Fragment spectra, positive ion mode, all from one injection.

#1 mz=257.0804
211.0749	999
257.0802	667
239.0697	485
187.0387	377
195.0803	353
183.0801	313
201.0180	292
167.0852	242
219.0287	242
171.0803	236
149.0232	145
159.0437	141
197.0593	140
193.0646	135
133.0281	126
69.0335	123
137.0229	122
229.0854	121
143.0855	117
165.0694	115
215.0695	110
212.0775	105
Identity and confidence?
The ion is C15H13O4+. Observed at 10.0 min.
Peak assignments: m/z 257.0802 precursor; m/z 239.0697 C15H11O3+ (loss of H2O); m/z 229.0854 C14H13O3+ (loss of CO); m/z 215.0695 C13H11O3+ (loss of C2H2O); m/z 211.0749 C14H11O2+ (loss of CH2O2); m/z 197.0593 C13H9O2+ (loss of C2H4O2); m/z 195.0803 C14H11O+ (loss of CH2O3); m/z 193.0646 C14H9O+ (loss of CH2O2 + H2O); m/z 187.0387 C11H7O3+ (loss of C4H6O); m/z 183.0801 C13H11O+ (loss of C2H2O3); m/z 171.0803 C12H11O+ (loss of C3H2O3); m/z 167.0852 C13H11+ (loss of C2H2O4); m/z 165.0694 C13H9+ (loss of C2H4O4); m/z 159.0437 C10H7O2+ (loss of C5H6O2); m/z 149.0232 C8H5O3+; m/z 143.0855 C11H11+; m/z 137.0229 C7H5O3+; m/z 133.0281 C8H5O2+; m/z 69.0335 C4H5O+

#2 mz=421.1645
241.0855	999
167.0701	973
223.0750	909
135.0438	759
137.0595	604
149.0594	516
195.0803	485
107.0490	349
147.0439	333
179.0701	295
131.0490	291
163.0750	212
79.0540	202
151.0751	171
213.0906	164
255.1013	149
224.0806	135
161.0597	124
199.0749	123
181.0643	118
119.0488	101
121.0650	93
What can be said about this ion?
Likely formula C25H24O6 ([M+H]+, ion C25H25O6+). Observed at 9.9 min.
Peak assignments: m/z 255.1013 C16H15O3+; m/z 241.0855 C15H13O3+; m/z 223.0750 C15H11O2+; m/z 213.0906 C14H13O2+; m/z 199.0749 C13H11O2+; m/z 195.0803 C14H11O+; m/z 181.0643 C13H9O+; m/z 179.0701 C10H11O3+; m/z 167.0701 C9H11O3+; m/z 163.0750 C10H11O2+; m/z 161.0597 C10H9O2+; m/z 151.0751 C9H11O2+; m/z 149.0594 C9H9O2+; m/z 147.0439 C9H7O2+; m/z 137.0595 C8H9O2+; m/z 135.0438 C8H7O2+; m/z 131.0490 C9H7O+; m/z 121.0650 C8H9O+; m/z 119.0488 C8H7O+; m/z 107.0490 C7H7O+; m/z 79.0540 C6H7+

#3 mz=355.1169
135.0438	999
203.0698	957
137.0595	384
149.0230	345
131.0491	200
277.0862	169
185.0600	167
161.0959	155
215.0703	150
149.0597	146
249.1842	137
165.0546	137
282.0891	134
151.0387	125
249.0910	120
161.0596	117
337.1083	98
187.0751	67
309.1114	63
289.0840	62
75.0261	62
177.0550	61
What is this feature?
Likely formula C20H18O6 ([M+H]+, ion C20H19O6+). Observed at 10.1 min.
Peak assignments: m/z 337.1083 C20H17O5+ (loss of H2O); m/z 309.1114 C19H17O4+ (loss of CH2O2); m/z 289.0840 C19H13O3+ (loss of CH6O3); m/z 277.0862 C18H13O3+ (loss of C2H6O3); m/z 249.0910 C17H13O2+; m/z 215.0703 C13H11O3+; m/z 203.0698 C12H11O3+; m/z 187.0751 C12H11O2+; m/z 185.0600 C12H9O2+; m/z 177.0550 C10H9O3+; m/z 165.0546 C9H9O3+; m/z 161.0959 C11H13O+; m/z 161.0596 C10H9O2+; m/z 151.0387 C8H7O3+; m/z 149.0597 C9H9O2+; m/z 149.0230 C8H5O3+; m/z 137.0595 C8H9O2+; m/z 135.0438 C8H7O2+; m/z 131.0491 C9H7O+

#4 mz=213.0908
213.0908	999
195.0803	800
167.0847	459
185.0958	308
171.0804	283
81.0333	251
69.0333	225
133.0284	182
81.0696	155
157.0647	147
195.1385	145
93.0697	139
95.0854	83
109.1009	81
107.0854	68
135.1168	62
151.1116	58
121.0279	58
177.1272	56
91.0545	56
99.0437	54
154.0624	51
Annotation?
The ion is C14H13O2+. Observed at 10.0 min.
Peak assignments: m/z 213.0908 precursor; m/z 195.0803 C14H11O+ (loss of H2O); m/z 185.0958 C13H13O+ (loss of CO); m/z 171.0804 C12H11O+ (loss of C2H2O); m/z 167.0847 C13H11+ (loss of CH2O2); m/z 157.0647 C11H9O+ (loss of C3H4O); m/z 133.0284 C8H5O2+ (loss of C6H8); m/z 121.0279 C7H5O2+ (loss of C7H8); m/z 99.0437 C5H7O2+; m/z 93.0697 C7H9+; m/z 91.0545 C7H7+; m/z 81.0696 C6H9+; m/z 81.0333 C5H5O+; m/z 69.0333 C4H5O+

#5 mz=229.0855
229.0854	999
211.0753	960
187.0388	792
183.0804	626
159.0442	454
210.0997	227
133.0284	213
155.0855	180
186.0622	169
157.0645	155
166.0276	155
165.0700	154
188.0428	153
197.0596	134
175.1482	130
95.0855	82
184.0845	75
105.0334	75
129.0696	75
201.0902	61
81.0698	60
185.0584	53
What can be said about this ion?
Likely formula C14H12O3 ([M+H]+, ion C14H13O3+). Observed at 10.1 min.
Candidates for C14H12O3 [M+H]+, with the chance of each: 3-methyl-3,4-dihydro-1H-benzo[g]isochromene-5,10-dione, CC1CC2=C(CO1)C(=O)c1ccccc1C2=O: 0.06; 2-methyl-3,4-dihydro-2H-benzo[h]chromene-5,6-dione, CC1CCC2=C(O1)c1ccccc1C(=O)C2=O: 0.06; 2,2-dimethyl-3H-benzo[f][1]benzofuran-4,9-dione, CC1(C)CC2=C(O1)C(=O)c1ccccc1C2=O: 0.05; other: 0.83
Peak assignments: m/z 229.0854 precursor; m/z 211.0753 C14H11O2+ (loss of H2O); m/z 201.0902 C13H13O2+ (loss of CO); m/z 197.0596 C13H9O2+ (loss of CH4O); m/z 187.0388 C11H7O3+ (loss of C3H6); m/z 185.0584 C12H9O2+ (loss of C2H4O); m/z 183.0804 C13H11O+ (loss of CH2O2); m/z 165.0700 C13H9+ (loss of CH2O2 + H2O); m/z 159.0442 C10H7O2+ (loss of C4H6O); m/z 157.0645 C11H9O+ (loss of C3H4O2); m/z 155.0855 C12H11+ (loss of C2H2O3); m/z 133.0284 C8H5O2+ (loss of C6H8O); m/z 129.0696 C10H9+; m/z 105.0334 C7H5O+; m/z 81.0698 C6H9+

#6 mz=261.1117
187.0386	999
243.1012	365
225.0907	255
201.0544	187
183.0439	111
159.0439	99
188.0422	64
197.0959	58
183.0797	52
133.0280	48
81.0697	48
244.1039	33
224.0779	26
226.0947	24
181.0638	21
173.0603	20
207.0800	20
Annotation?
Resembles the [M+H]+ spectrum of Lapachol (CC(C)=CCC1=C(O)C(=O)c2ccccc2C1=O, m/z 243.1016); the precursor differs by +H2O. Ion formula C15H17O4+. Likely change: water added: a hydrated form, or a less dehydrated ion of the same compound. The link is tentative. Observed at 10.2 min.
Peak assignments: m/z 243.1012 C15H15O3+ (loss of H2O); m/z 225.0907 C15H13O2+ (loss of 2 H2O); m/z 201.0544 C12H9O3+ (loss of C3H8O); m/z 197.0959 C14H13O+ (loss of CH2O2 + H2O); m/z 187.0386 C11H7O3+ (loss of C4H10O); m/z 183.0439 C12H7O2+ (loss of C3H10O2); m/z 173.0603 C11H9O2+ (loss of C4H8O2); m/z 159.0439 C10H7O2+

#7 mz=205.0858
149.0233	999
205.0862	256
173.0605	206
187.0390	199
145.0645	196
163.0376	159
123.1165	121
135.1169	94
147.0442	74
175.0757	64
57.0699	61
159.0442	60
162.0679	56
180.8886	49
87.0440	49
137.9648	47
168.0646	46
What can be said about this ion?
Tentative composition C12H13O3+. Observed at 10.3 min.
Peak assignments: m/z 205.0862 precursor; m/z 175.0757 C11H11O2+ (loss of CH2O); m/z 173.0605 C11H9O2+ (loss of CH4O); m/z 163.0376 C9H7O3+ (loss of C3H6); m/z 159.0442 C10H7O2+ (loss of C2H6O); m/z 149.0233 C8H5O3+ (loss of C4H8); m/z 147.0442 C9H7O2+ (loss of C3H6O); m/z 145.0645 C10H9O+ (loss of C2H4O2); m/z 87.0440 C4H7O2+; m/z 57.0699 C4H9+

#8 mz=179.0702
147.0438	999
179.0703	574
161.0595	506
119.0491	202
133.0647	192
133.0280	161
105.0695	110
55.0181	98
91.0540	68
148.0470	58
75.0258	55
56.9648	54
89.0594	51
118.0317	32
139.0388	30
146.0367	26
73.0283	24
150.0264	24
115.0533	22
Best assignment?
C10H10O3, seen as [M+H]+. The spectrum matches Coniferyl aldehyde, COc1cc(C=CC=O)ccc1O (MSI level 2). Compound class: Phenols. Observed at 10.2 min.
Peak assignments: m/z 179.0703 precursor; m/z 161.0595 C10H9O2+ (loss of H2O); m/z 147.0438 C9H7O2+ coumaroyl acylium; m/z 133.0647 C9H9O+ (loss of CH2O2); m/z 119.0491 C8H7O+ (loss of C2H4O2); m/z 105.0695 C8H9+ (loss of C2H2O3); m/z 91.0540 C7H7+ benzyl/tropylium; m/z 55.0181 C3H3O+

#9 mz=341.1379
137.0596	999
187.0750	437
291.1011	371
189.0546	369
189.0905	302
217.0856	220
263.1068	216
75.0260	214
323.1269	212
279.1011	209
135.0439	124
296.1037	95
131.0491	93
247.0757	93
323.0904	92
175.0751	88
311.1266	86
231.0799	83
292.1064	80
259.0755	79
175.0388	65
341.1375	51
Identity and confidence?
The ion is C20H21O5+. Observed at 10.3 min.
Peak assignments: m/z 341.1375 precursor; m/z 323.1269 C20H19O4+ (loss of H2O); m/z 311.1266 C19H19O4+ (loss of CH2O); m/z 291.1011 C19H15O3+ (loss of CH6O2); m/z 279.1011 C18H15O3+ (loss of C2H6O2); m/z 263.1068 C18H15O2+ (loss of C2H6O3); m/z 259.0755 C18H11O2+ (loss of C2H10O3); m/z 247.0757 C17H11O2+ (loss of C3H10O3); m/z 231.0799 C17H11O+; m/z 217.0856 C13H13O3+; m/z 189.0905 C12H13O2+; m/z 189.0546 C11H9O3+; m/z 187.0750 C12H11O2+; m/z 175.0751 C11H11O2+; m/z 175.0388 C10H7O3+; m/z 137.0596 C8H9O2+; m/z 135.0439 C8H7O2+; m/z 131.0491 C9H7O+

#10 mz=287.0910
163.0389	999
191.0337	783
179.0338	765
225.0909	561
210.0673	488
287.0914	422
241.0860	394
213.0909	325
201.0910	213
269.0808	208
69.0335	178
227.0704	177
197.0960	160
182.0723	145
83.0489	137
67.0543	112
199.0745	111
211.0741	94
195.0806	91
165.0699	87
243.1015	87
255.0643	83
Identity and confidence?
The ion is C16H15O5+. Observed at 10.1 min.
Peak assignments: m/z 287.0914 precursor; m/z 269.0808 C16H13O4+ (loss of H2O); m/z 255.0643 C15H11O4+ (loss of CH4O); m/z 243.1015 C15H15O3+ (loss of CO2); m/z 241.0860 C15H13O3+ (loss of CH2O2); m/z 227.0704 C14H11O3+ (loss of C2H4O2); m/z 225.0909 C15H13O2+ (loss of CH2O3); m/z 213.0909 C14H13O2+ (loss of C2H2O3); m/z 211.0741 C14H11O2+ (loss of C2H4O3); m/z 201.0910 C13H13O2+ (loss of C3H2O3); m/z 199.0745 C13H11O2+ (loss of C3H4O3); m/z 197.0960 C14H13O+ (loss of C2H2O4); m/z 195.0806 C14H11O+ (loss of C2H4O4); m/z 191.0337 C10H7O4+ (loss of C6H8O); m/z 179.0338 C9H7O4+; m/z 165.0699 C13H9+; m/z 163.0389 C9H7O3+; m/z 83.0489 C5H7O+; m/z 69.0335 C4H5O+; m/z 67.0543 C5H7+

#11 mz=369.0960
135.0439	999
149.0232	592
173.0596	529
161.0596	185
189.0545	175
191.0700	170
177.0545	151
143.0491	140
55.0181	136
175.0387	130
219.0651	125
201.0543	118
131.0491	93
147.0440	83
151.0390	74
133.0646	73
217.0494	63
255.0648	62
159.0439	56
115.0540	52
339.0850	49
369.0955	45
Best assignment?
Likely formula C20H16O7 ([M+H]+, ion C20H17O7+). Class: Furanoid lignans. Observed at 10.2 min.
Candidates, with the chance of each: Gmelanone, O=C1C2COC1(c1ccc3c(c1)OCO3)COC2c1ccc2c(c1)OCO2 as [M+H]+: 0.11; Arboreol, OC1(c2ccc3c(c2)OCO3)OCC2C(c3ccc4c(c3)OCO4)OCC21O as [M+H-H2O]+: 0.06; other: 0.83
Peak assignments: m/z 369.0955 precursor; m/z 339.0850 C19H15O6+ (loss of CH2O); m/z 255.0648 C15H11O4+; m/z 219.0651 C12H11O4+; m/z 217.0494 C12H9O4+; m/z 201.0543 C12H9O3+; m/z 191.0700 C11H11O3+; m/z 189.0545 C11H9O3+; m/z 177.0545 C10H9O3+; m/z 175.0387 C10H7O3+; m/z 173.0596 C11H9O2+; m/z 161.0596 C10H9O2+; m/z 159.0439 C10H7O2+; m/z 151.0390 C8H7O3+; m/z 149.0232 C8H5O3+; m/z 147.0440 C9H7O2+; m/z 143.0491 C10H7O+; m/z 135.0439 C8H7O2+; m/z 133.0646 C9H9O+; m/z 131.0491 C9H7O+; m/z 115.0540 C9H7+; m/z 55.0181 C3H3O+

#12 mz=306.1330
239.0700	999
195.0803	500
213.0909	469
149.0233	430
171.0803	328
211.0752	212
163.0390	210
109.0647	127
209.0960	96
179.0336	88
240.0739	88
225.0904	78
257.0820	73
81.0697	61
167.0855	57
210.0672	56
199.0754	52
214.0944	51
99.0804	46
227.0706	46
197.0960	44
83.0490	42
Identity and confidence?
Likely formula C16H16O5 ([M+NH4]+, ion C16H20NO5+). Observed at 10.2 min.
Peak assignments: m/z 257.0820 C15H13O4+ (loss of CH7NO); m/z 239.0700 C15H11O3+ (loss of CH9NO2); m/z 227.0706 C14H11O3+ (loss of C2H9NO2); m/z 225.0904 C15H13O2+ (loss of CH7NO3); m/z 213.0909 C14H13O2+ (loss of C2H7NO3); m/z 211.0752 C14H11O2+ (loss of C2H9NO3); m/z 209.0960 C15H13O+ (loss of CH7NO4); m/z 199.0754 C13H11O2+; m/z 197.0960 C14H13O+; m/z 195.0803 C14H11O+; m/z 179.0336 C9H7O4+; m/z 171.0803 C12H11O+; m/z 167.0855 C13H11+; m/z 163.0390 C9H7O3+; m/z 149.0233 C8H5O3+; m/z 109.0647 C7H9O+; m/z 99.0804 C6H11O+; m/z 83.0490 C5H7O+; m/z 81.0697 C6H9+

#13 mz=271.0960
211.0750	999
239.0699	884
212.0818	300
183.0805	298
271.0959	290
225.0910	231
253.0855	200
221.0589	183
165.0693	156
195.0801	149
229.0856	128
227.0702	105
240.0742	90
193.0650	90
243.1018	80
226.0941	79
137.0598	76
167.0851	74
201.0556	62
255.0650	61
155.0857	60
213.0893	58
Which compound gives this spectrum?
The ion is C16H15O4+. Observed at 10.0 min.
Peak assignments: m/z 271.0959 precursor; m/z 255.0650 C15H11O4+ (loss of CH4); m/z 253.0855 C16H13O3+ (loss of H2O); m/z 243.1018 C15H15O3+ (loss of CO); m/z 239.0699 C15H11O3+ (loss of CH4O); m/z 229.0856 C14H13O3+ (loss of C2H2O); m/z 227.0702 C14H11O3+ (loss of C2H4O); m/z 225.0910 C15H13O2+ (loss of CH2O2); m/z 221.0589 C15H9O2+ (loss of CH6O2); m/z 213.0893 C14H13O2+ (loss of C2H2O2); m/z 211.0750 C14H11O2+ (loss of C2H4O2); m/z 201.0556 C12H9O3+ (loss of C4H6O); m/z 195.0801 C14H11O+ (loss of C2H4O3); m/z 193.0650 C14H9O+ (loss of C2H6O3); m/z 183.0805 C13H11O+ (loss of C3H4O3); m/z 167.0851 C13H11+; m/z 165.0693 C13H9+; m/z 155.0857 C12H11+; m/z 137.0598 C8H9O2+

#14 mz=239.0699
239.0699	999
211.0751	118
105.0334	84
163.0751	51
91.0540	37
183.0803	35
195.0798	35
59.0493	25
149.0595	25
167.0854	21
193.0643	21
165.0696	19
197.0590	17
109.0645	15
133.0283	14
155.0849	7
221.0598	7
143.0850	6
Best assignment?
The ion is C15H11O3+. Observed at 10.2 min.
Peak assignments: m/z 239.0699 precursor; m/z 221.0598 C15H9O2+ (loss of H2O); m/z 211.0751 C14H11O2+ (loss of CO); m/z 197.0590 C13H9O2+ (loss of C2H2O); m/z 195.0798 C14H11O+ (loss of CO2); m/z 193.0643 C14H9O+ (loss of CH2O2); m/z 183.0803 C13H11O+ (loss of C2O2); m/z 167.0854 C13H11+ (loss of C2O3); m/z 165.0696 C13H9+ (loss of C2H2O3); m/z 155.0849 C12H11+ (loss of C3O3); m/z 133.0283 C8H5O2+; m/z 105.0334 C7H5O+; m/z 91.0540 C7H7+

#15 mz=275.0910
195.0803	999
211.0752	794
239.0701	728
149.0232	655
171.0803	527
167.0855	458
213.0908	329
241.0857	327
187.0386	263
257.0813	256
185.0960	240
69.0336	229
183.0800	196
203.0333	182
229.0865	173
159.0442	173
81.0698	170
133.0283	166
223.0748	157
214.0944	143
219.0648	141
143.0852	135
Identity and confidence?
Likely formula C15H14O5 ([M+H]+, ion C15H15O5+). Observed at 9.9 min.
Peak assignments: m/z 257.0813 C15H13O4+ (loss of H2O); m/z 239.0701 C15H11O3+ (loss of 2 H2O); m/z 229.0865 C14H13O3+ (loss of CH2O2); m/z 219.0648 C12H11O4+ (loss of C3H4O); m/z 213.0908 C14H13O2+ (loss of CH2O3); m/z 211.0752 C14H11O2+ (loss of CH2O2 + H2O); m/z 203.0333 C11H7O4+ (loss of C4H8O); m/z 195.0803 C14H11O+ (loss of CH4O4); m/z 187.0386 C11H7O3+ (loss of C4H8O2); m/z 185.0960 C13H13O+ (loss of C2H2O4); m/z 183.0800 C13H11O+ (loss of C2H4O4); m/z 171.0803 C12H11O+; m/z 167.0855 C13H11+; m/z 159.0442 C10H7O2+; m/z 149.0232 C8H5O3+; m/z 143.0852 C11H11+; m/z 133.0283 C8H5O2+; m/z 81.0698 C6H9+; m/z 69.0336 C4H5O+

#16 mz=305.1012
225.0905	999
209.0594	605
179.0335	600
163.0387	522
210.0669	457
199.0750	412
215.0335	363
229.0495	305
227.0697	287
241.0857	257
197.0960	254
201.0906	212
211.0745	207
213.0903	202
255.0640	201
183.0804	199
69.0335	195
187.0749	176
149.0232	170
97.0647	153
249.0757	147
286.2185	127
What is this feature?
Tentative composition C16H17O6+. Observed at 10.0 min.
Peak assignments: m/z 255.0640 C15H11O4+ (loss of CH6O2); m/z 249.0757 C13H13O5+ (loss of C3H4O); m/z 241.0857 C15H13O3+ (loss of CH2O2 + H2O); m/z 229.0495 C13H9O4+ (loss of C3H8O2); m/z 227.0697 C14H11O3+ (loss of C2H6O3); m/z 225.0905 C15H13O2+ (loss of CH4O4); m/z 215.0335 C12H7O4+ (loss of C4H10O2); m/z 213.0903 C14H13O2+ (loss of C2H4O4); m/z 211.0745 C14H11O2+ (loss of C2H6O4); m/z 209.0594 C14H9O2+ (loss of C2H8O4); m/z 201.0906 C13H13O2+; m/z 199.0750 C13H11O2+; m/z 197.0960 C14H13O+; m/z 187.0749 C12H11O2+; m/z 183.0804 C13H11O+; m/z 179.0335 C9H7O4+; m/z 163.0387 C9H7O3+; m/z 149.0232 C8H5O3+; m/z 97.0647 C6H9O+; m/z 69.0335 C4H5O+

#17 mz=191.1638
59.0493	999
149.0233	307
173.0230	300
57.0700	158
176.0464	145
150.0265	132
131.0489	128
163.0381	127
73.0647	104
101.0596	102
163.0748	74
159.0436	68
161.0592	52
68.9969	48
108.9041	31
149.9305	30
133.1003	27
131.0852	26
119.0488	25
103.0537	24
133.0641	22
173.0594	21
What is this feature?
Likely formula C10H22O3 ([M+H]+, ion C10H23O3+). Class: Organooxygen compounds. Observed at 10.0 min.
Candidates for C10H22O3 [M+H]+, with the chance of each: 1-(1-butoxypropan-2-yloxy)propan-2-ol, CCCCOCC(C)OCC(C)O: 0.17; 3-(3-butoxypropoxy)propan-1-ol, CCCCOCCCOCCCO (in silico): 0.03; other: 0.80
Peak assignments: m/z 101.0596 C5H9O2+ (loss of C5H14O); m/z 73.0647 C4H9O+; m/z 59.0493 C3H7O+; m/z 57.0700 C4H9+

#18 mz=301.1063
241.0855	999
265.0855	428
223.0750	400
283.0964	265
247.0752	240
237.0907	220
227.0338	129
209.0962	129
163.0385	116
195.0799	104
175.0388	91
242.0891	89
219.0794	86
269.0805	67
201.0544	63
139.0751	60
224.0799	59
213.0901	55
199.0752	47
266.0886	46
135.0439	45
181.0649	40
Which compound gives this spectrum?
The ion is C17H17O5+. Observed at 10.1 min.
Candidates for C17H16O5 [M+H]+, with the chance of each: O=C(O)C=Cc1ccc(O)c(O)c1CCc1ccc(O)cc1: 0.06; O=C1CC(c2ccc(O)c(O)c2)C(Cc2ccc(O)cc2)O1 (in silico): 0.04; other: 0.90
Peak assignments: m/z 283.0964 C17H15O4+ (loss of H2O); m/z 269.0805 C16H13O4+ (loss of CH4O); m/z 265.0855 C17H13O3+ (loss of 2 H2O); m/z 247.0752 C17H11O2+ (loss of 3 H2O); m/z 241.0855 C15H13O3+ (loss of C2H4O2); m/z 237.0907 C16H13O2+ (loss of CH2O2 + H2O); m/z 227.0338 C13H7O4+ (loss of C4H10O); m/z 223.0750 C15H11O2+ (loss of C2H6O3); m/z 219.0794 C16H11O+ (loss of CH6O4); m/z 213.0901 C14H13O2+ (loss of C3H4O3); m/z 209.0962 C15H13O+ (loss of C2H4O4); m/z 201.0544 C12H9O3+; m/z 199.0752 C13H11O2+; m/z 195.0799 C14H11O+; m/z 181.0649 C13H9O+; m/z 175.0388 C10H7O3+; m/z 163.0385 C9H7O3+; m/z 139.0751 C8H11O2+; m/z 135.0439 C8H7O2+

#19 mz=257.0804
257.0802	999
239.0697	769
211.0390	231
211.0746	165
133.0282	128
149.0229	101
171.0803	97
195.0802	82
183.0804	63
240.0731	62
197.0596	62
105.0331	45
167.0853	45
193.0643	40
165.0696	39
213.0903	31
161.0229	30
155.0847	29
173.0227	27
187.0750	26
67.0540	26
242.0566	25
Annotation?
The ion is C15H13O4+. Observed at 10.2 min.
Peak assignments: m/z 257.0802 precursor; m/z 239.0697 C15H11O3+ (loss of H2O); m/z 213.0903 C14H13O2+ (loss of CO2); m/z 211.0746 C14H11O2+ (loss of CH2O2); m/z 211.0390 C13H7O3+ (loss of C2H6O); m/z 197.0596 C13H9O2+ (loss of C2H4O2); m/z 195.0802 C14H11O+ (loss of CH2O3); m/z 193.0643 C14H9O+ (loss of CH2O2 + H2O); m/z 183.0804 C13H11O+ (loss of C2H2O3); m/z 171.0803 C12H11O+ (loss of C3H2O3); m/z 167.0853 C13H11+ (loss of C2H2O4); m/z 165.0696 C13H9+ (loss of C2H4O4); m/z 149.0229 C8H5O3+; m/z 133.0282 C8H5O2+; m/z 105.0331 C7H5O+

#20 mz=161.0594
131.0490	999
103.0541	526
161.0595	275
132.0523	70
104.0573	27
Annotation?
The ion is C10H9O2+. Observed at 10.3 min.
Peak assignments: m/z 161.0595 precursor; m/z 131.0490 C9H7O+ (loss of CH2O); m/z 103.0541 C8H7+ (loss of C2H2O2)

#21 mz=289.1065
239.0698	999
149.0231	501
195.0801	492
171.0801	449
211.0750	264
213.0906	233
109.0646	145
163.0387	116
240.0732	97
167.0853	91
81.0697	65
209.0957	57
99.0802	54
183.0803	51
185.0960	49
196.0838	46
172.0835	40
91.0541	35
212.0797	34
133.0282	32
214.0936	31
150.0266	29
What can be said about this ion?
Likely formula C16H16O5 ([M+H]+, ion C16H17O5+). Observed at 10.1 min.
Peak assignments: m/z 239.0698 C15H11O3+ (loss of CH6O2); m/z 213.0906 C14H13O2+ (loss of C2H4O3); m/z 211.0750 C14H11O2+ (loss of C2H6O3); m/z 209.0957 C15H13O+ (loss of CH4O4); m/z 195.0801 C14H11O+ (loss of C2H6O4); m/z 185.0960 C13H13O+; m/z 183.0803 C13H11O+; m/z 171.0801 C12H11O+; m/z 167.0853 C13H11+; m/z 163.0387 C9H7O3+; m/z 149.0231 C8H5O3+; m/z 109.0646 C7H9O+; m/z 99.0802 C6H11O+; m/z 81.0697 C6H9+

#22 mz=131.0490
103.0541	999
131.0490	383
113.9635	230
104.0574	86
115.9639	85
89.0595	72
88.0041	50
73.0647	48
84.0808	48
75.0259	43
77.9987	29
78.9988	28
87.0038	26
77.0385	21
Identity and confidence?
The ion is C9H7O+. Observed at 10.1 min.
Peak assignments: m/z 131.0490 precursor; m/z 103.0541 C8H7+ (loss of CO)

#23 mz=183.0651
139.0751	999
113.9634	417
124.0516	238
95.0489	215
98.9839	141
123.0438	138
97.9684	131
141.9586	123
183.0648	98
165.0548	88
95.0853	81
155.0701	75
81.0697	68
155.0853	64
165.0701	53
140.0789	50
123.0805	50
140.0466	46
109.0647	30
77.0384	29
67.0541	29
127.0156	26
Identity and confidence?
Likely formula C9H10O4 ([M+H]+, ion C9H11O4+). Observed at 9.9 min.
Peak assignments: m/z 183.0648 precursor; m/z 165.0548 C9H9O3+ (loss of H2O); m/z 155.0701 C8H11O3+ (loss of CO); m/z 139.0751 C8H11O2+ (loss of CO2); m/z 123.0438 C7H7O2+ (loss of C2H4O2); m/z 95.0853 C7H11+ (loss of C2O4); m/z 95.0489 C6H7O+ (loss of C3H4O3); m/z 81.0697 C6H9+

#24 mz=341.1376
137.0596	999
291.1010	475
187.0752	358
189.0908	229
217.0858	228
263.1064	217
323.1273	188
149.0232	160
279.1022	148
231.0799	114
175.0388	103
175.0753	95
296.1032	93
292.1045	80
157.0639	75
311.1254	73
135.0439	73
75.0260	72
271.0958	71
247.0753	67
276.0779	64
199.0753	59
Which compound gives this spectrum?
The ion is C20H21O5+. Observed at 10.1 min.
Peak assignments: m/z 323.1273 C20H19O4+ (loss of H2O); m/z 311.1254 C19H19O4+ (loss of CH2O); m/z 291.1010 C19H15O3+ (loss of CH6O2); m/z 279.1022 C18H15O3+ (loss of C2H6O2); m/z 271.0958 C16H15O4+ (loss of C4H6O); m/z 263.1064 C18H15O2+ (loss of C2H6O3); m/z 247.0753 C17H11O2+ (loss of C3H10O3); m/z 231.0799 C17H11O+; m/z 217.0858 C13H13O3+; m/z 199.0753 C13H11O2+; m/z 189.0908 C12H13O2+; m/z 187.0752 C12H11O2+; m/z 175.0753 C11H11O2+; m/z 175.0388 C10H7O3+; m/z 157.0639 C11H9O+; m/z 149.0232 C8H5O3+; m/z 137.0596 C8H9O2+; m/z 135.0439 C8H7O2+

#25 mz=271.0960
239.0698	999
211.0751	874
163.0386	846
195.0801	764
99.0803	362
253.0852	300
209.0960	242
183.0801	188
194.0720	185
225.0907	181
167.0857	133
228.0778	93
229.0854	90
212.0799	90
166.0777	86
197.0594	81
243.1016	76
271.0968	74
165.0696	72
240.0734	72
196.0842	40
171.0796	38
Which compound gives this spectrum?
The ion is C16H15O4+. Observed at 10.2 min.
Peak assignments: m/z 271.0968 precursor; m/z 253.0852 C16H13O3+ (loss of H2O); m/z 243.1016 C15H15O3+ (loss of CO); m/z 239.0698 C15H11O3+ (loss of CH4O); m/z 229.0854 C14H13O3+ (loss of C2H2O); m/z 225.0907 C15H13O2+ (loss of CH2O2); m/z 211.0751 C14H11O2+ (loss of C2H4O2); m/z 209.0960 C15H13O+ (loss of CH2O3); m/z 197.0594 C13H9O2+ (loss of C3H6O2); m/z 195.0801 C14H11O+ (loss of C2H4O3); m/z 183.0801 C13H11O+ (loss of C3H4O3); m/z 167.0857 C13H11+; m/z 165.0696 C13H9+; m/z 163.0386 C9H7O3+

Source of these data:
Organisms in the study include: Bacteria, Fungi
MS platform: Q Exactive Plus
Method: reverse phase LC-MS/MS, Q Exactive Plus
Extract: 50% methanol soak
Material: wood shavings extract
Project: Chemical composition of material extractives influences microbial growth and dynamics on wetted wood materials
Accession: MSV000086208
